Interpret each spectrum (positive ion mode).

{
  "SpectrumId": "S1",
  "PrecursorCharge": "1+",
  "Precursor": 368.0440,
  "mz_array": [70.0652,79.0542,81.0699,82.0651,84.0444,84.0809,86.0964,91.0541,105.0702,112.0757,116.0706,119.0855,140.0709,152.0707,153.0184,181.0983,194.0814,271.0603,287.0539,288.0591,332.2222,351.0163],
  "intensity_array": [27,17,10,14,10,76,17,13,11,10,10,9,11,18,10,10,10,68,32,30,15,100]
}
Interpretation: Ion formula C15H14NO8S+; adduct and structure open. It comes off at 4.5 min.
Peak assignments: 351.0163 C15H11O8S+ loss of NH3; 287.0539 C15H11O6+ loss of H3NO2S; 271.0603 C15H11O5+ loss of H3NO3S; 153.0184 C7H5O4+; 152.0707 C8H10NO2+; 119.0855 C9H11+; 105.0702 C8H9+; 91.0541 C7H7+; 81.0699 C6H9+; 79.0542 C6H7+

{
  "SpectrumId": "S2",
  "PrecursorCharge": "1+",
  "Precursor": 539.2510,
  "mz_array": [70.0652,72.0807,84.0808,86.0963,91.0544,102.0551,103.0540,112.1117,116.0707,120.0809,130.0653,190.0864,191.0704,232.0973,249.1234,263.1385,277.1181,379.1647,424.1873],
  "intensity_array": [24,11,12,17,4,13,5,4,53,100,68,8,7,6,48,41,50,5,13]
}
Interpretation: Ion C28H35N4O7+, likely [M+H]+ of C28H34N4O7; structure open. Class: Carboxylic acids and derivatives. It comes off at 4.6 min.
Peak assignments: 424.1873 C23H26N3O5+; 379.1647 C22H23N2O4+; 277.1181 C14H17N2O4+; 263.1385 C14H19N2O3+; 249.1234 C13H17N2O3+; 232.0973 C13H14NO3+; 191.0704 C11H11O3+; 190.0864 C11H12NO2+; 130.0653 C9H8N+; 120.0809 C8H10N+; 116.0707 C5H10NO2+; 112.1117 C7H14N+; 103.0540 C8H7+; 102.0551 C4H8NO2+; 91.0544 C7H7+; 86.0963 C5H12N+; 84.0808 C5H10N+; 72.0807 C4H10N+; 70.0652 C4H8N+
Ranked candidates for C28H34N4O7 [M+H]+: 12% NC(Cc1ccccc1)C(=O)NC(CCC(=O)O)C(=O)NC(Cc1ccccc1)C(=O)N1CCCC1C(=O)O (in silico); 3% NC(CCC(=O)O)C(=O)NC(Cc1ccccc1)C(=O)NC(Cc1ccccc1)C(=O)N1CCCC1C(=O)O (in silico); 85% none of these

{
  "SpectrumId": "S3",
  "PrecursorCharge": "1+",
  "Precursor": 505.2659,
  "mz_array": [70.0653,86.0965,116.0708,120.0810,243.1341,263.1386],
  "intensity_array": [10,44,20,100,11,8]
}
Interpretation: Ion formula C25H37N4O7+; adduct and structure open. It comes off at 4.8 min.
Peak assignments: 263.1386 C14H19N2O3+; 243.1341 C11H19N2O4+; 120.0810 C8H10N+; 116.0708 C5H10NO2+; 86.0965 C5H12N+; 70.0653 C4H8N+

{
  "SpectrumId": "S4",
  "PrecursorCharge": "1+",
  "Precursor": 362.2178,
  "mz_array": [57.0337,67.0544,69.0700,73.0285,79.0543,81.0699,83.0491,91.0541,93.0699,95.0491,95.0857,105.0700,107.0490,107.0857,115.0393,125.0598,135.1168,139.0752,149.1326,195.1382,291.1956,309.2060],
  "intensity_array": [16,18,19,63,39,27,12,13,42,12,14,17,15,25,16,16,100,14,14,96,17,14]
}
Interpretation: Ion formula C17H32NO7+; adduct and structure open. It comes off at 4.9 min.
Peak assignments: 195.1382 C12H19O2+; 149.1326 C11H17+; 139.0752 C8H11O2+; 135.1168 C10H15+; 125.0598 C7H9O2+; 115.0393 C5H7O3+; 107.0857 C8H11+; 107.0490 C7H7O+; 105.0700 C8H9+; 95.0857 C7H11+; 95.0491 C6H7O+; 93.0699 C7H9+; 91.0541 C7H7+; 83.0491 C5H7O+; 81.0699 C6H9+; 79.0543 C6H7+; 73.0285 C3H5O2+; 69.0700 C5H9+; 67.0544 C5H7+; 57.0337 C3H5O+

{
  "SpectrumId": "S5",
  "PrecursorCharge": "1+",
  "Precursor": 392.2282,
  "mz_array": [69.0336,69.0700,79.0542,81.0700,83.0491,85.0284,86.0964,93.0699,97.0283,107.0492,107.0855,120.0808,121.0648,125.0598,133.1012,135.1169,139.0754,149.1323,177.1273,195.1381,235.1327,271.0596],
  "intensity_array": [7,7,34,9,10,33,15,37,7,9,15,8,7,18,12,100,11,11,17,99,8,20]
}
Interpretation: Ion formula C18H34NO8+; adduct and structure open. Class: Fatty Acyls. It comes off at 4.6 min.
Peak assignments: 195.1381 C12H19O2+; 177.1273 C12H17O+; 149.1323 C11H17+; 139.0754 C8H11O2+; 135.1169 C10H15+; 133.1012 C10H13+; 125.0598 C7H9O2+; 121.0648 C8H9O+; 107.0855 C8H11+; 107.0492 C7H7O+; 97.0283 C5H5O2+; 93.0699 C7H9+; 85.0284 C4H5O2+; 83.0491 C5H7O+; 81.0700 C6H9+; 79.0542 C6H7+; 69.0700 C5H9+; 69.0336 C4H5O+

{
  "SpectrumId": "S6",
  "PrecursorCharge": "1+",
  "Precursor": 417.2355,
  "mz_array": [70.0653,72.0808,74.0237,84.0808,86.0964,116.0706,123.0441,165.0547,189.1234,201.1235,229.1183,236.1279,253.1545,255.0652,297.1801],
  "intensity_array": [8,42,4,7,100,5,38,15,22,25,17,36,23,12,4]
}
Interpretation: Ion C18H33N4O7+, likely [M+H]+ of C18H32N4O7; structure open. It comes off at 4.0 min.
Peak assignments: 297.1801 C15H25N2O4+; 253.1545 C13H21N2O3+; 236.1279 C13H18NO3+; 229.1183 C10H17N2O4+; 201.1235 C9H17N2O3+; 189.1234 C8H17N2O3+; 165.0547 C9H9O3+; 123.0441 C7H7O2+; 116.0706 C5H10NO2+; 86.0964 C5H12N+; 84.0808 C5H10N+; 74.0237 C2H4NO2+; 72.0808 C4H10N+; 70.0653 C4H8N+

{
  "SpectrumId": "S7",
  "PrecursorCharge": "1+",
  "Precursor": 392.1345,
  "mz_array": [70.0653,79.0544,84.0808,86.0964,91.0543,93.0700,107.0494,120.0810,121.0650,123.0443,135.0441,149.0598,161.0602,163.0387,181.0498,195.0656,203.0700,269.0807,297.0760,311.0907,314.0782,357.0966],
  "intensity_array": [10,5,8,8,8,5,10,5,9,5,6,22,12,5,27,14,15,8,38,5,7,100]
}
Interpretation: Ion formula C19H22NO8+; adduct and structure open. It comes off at 4.3 min.
Peak assignments: 357.0966 C19H17O7+ loss of H2O + NH3; 311.0907 C18H15O5+ loss of CH7NO3; 297.0760 C17H13O5+ loss of C2H9NO3; 269.0807 C16H13O4+; 203.0700 C12H11O3+; 195.0656 C10H11O4+; 181.0498 C9H9O4+; 163.0387 C9H7O3+; 161.0602 C10H9O2+; 149.0598 C9H9O2+; 135.0441 C8H7O2+; 123.0443 C7H7O2+; 121.0650 C8H9O+; 107.0494 C7H7O+; 93.0700 C7H9+; 91.0543 C7H7+; 79.0544 C6H7+

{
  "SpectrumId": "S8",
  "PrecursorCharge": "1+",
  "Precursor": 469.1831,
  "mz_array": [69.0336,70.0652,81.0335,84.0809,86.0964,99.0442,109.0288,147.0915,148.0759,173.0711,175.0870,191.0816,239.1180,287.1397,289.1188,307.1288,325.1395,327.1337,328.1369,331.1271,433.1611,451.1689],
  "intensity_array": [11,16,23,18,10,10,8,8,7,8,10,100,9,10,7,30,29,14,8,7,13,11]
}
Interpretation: Ion C21H29N2O10+, likely [M+H]+ of C21H28N2O10; structure open. It comes off at 4.1 min.
Peak assignments: 433.1611 C21H25N2O8+ loss of 2 H2O; 327.1337 C18H19N2O4+; 325.1395 C15H21N2O6+; 307.1288 C15H19N2O5+; 289.1188 C15H17N2O4+; 287.1397 C16H19N2O3+; 239.1180 C15H15N2O+; 191.0816 C10H11N2O2+; 175.0870 C10H11N2O+; 173.0711 C10H9N2O+; 148.0759 C9H10NO+; 147.0915 C9H11N2+; 109.0288 C6H5O2+; 99.0442 C5H7O2+; 86.0964 C5H12N+; 84.0809 C5H10N+; 81.0335 C5H5O+; 70.0652 C4H8N+; 69.0336 C4H5O+

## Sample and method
Species: Mus musculus
Mass spectrometer: Q Exactive
Material: feces
Method: Q Exactive
Strain: C57BL/6J
Data set: Hyperglycemic Gut Antibiotic Resilience
MassIVE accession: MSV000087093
